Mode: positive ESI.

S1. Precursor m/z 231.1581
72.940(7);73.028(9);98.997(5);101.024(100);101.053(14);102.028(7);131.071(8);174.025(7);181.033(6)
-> Ion C12H23O4+, likely [M+H]+ of C12H22O4; structure open. (p = 0.95). Eluted at 400 s.
Fragment ions: 73.028 C3H5O2+; 101.024 C4H5O3+
Candidates for C12H22O4 [M+H]+, with the chance of each: Dibutyl succinate, CCCCOC(=O)CCC(=O)OCCCC: 0.42; 4-(6-methylheptoxy)-4-oxobutanoic acid, CC(C)CCCCCOC(=O)CCC(=O)O: 0.04; CCC(C)CCCCOC(=O)CCC(=O)O (in silico): 0.03; none of these: 0.51

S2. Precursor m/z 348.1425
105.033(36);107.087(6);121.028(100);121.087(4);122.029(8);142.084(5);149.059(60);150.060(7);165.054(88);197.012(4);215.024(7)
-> Ion C18H22NO6+, likely [M+NH4]+ of C18H18O6; structure open. Likely class: Benzene and substituted derivatives. (p = 0.94). Eluted at 333 s.
Fragment ions: 105.033 C7H5O+; 121.028 C7H5O2+; 121.087 C5H13O3+; 149.059 C9H9O2+; 165.054 C9H9O3+
Candidates for C18H18O6 [M+NH4]+, with the chance of each: O=C(OCCOCCOC(=O)c1ccc(O)cc1)c1ccccc1 (in silico): 0.12; O=C(OCCOCCOC(=O)c1ccccc1O)c1ccccc1 (in silico): 0.04; O=C(OCCOCCOC(=O)c1cccc(O)c1)c1ccccc1 (in silico): 0.04; none of these: 0.80

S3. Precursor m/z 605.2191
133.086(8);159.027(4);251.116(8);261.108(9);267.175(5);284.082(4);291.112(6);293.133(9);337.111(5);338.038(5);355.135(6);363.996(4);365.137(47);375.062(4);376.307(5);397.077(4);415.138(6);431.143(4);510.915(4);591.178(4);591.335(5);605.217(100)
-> Composition C28H38NaO13+; not identified further. (p = 0.91). Eluted at 208 s.
Fragment ions: 133.086 C6H13O3+; 261.108 C13H18NaO4+; 355.135 C15H24NaO8+; 365.137 C20H22NaO5+; 397.077 C17H17O11+; 415.138 C22H23O8+; 605.217 precursor

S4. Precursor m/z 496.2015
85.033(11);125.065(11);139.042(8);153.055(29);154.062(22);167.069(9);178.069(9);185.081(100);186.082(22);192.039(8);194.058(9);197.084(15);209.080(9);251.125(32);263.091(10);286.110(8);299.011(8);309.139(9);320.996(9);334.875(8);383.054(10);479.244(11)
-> Ion C20H34NO13+, likely [M+NH4]+ of C20H30O13; structure open. (p = 0.96). Eluted at 187 s.
Fragment ions: 153.055 C8H9O3+; 154.062 C8H10O3+•; 167.069 C9H11O3+; 185.081 C9H13O4+; 194.058 C13H8NO+; 197.084 C13H11NO+•; 209.080 C11H13O4+; 263.091 C14H15O5+

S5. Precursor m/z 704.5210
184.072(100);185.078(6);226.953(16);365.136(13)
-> Fragments are those of a phosphatidylcholine. Mass fits PC 30:1, C38H74NO8P, as [M+H]+. Sum composition; the individual chains are not resolved. Eluted at 793 s.
Fragment ions: 184.072 C5H15NO4P+

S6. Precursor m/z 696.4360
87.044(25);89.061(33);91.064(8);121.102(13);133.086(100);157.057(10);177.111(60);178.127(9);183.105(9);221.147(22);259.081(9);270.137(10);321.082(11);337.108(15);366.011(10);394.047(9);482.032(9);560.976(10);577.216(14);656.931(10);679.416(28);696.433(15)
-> [M+NH4]+ of C30H62O16: HO-PEG15-OH, OCCOCCOCCOCCOCCOCCOCCOCCOCCOCCOCCOCCOCCOCCOCCO. Likely class: Organooxygen compounds. (p = 0.92). Eluted at 223 s.
Fragment ions: 87.044 C4H7O2+; 133.086 C6H13O3+ (piece *CCOCCOCCO); 177.111 C8H17O4+ (piece *CCOCCOCCOCCO); 259.081 C11H15O7+; 321.082 C12H17O10+; 696.433 precursor
Candidates for C30H62O16 [M+NH4]+, with the chance of each: HO-PEG15-OH, OCCOCCOCCOCCOCCOCCOCCOCCOCCOCCOCCOCCOCCOCCOCCO: 0.92; none of these: 0.08

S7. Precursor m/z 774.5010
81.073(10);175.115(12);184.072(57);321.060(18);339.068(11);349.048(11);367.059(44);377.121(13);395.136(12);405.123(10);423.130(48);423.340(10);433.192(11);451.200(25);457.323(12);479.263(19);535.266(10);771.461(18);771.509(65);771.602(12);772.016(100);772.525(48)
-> Level 3: PC 36:8 | C44H72NO8P | [M+H]+. Eluted at 601 s.
Fragment ions: 184.072 C5H15NO4P+; 405.123 C24H22O4P+; 535.266 C28H42NO7P+•

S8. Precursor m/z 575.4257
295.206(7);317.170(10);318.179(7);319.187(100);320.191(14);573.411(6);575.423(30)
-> Ion C33H60NaO6+, likely [M+Na]+ of C33H60O6; structure open. (p = 0.91). Eluted at 623 s.
Fragment ions: 295.206 C21H27O+; 317.170 C17H26NaO4+; 319.187 C17H28NaO4+; 575.423 precursor

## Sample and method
Organism or sample type: Homo sapiens
Acquired on: maXis
Study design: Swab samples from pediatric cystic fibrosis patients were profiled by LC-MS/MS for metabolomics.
Clinical group: pediatric cystic fibrosis
Method: maXis LC-MS/MS
Project: Pediatric CF samples
MassIVE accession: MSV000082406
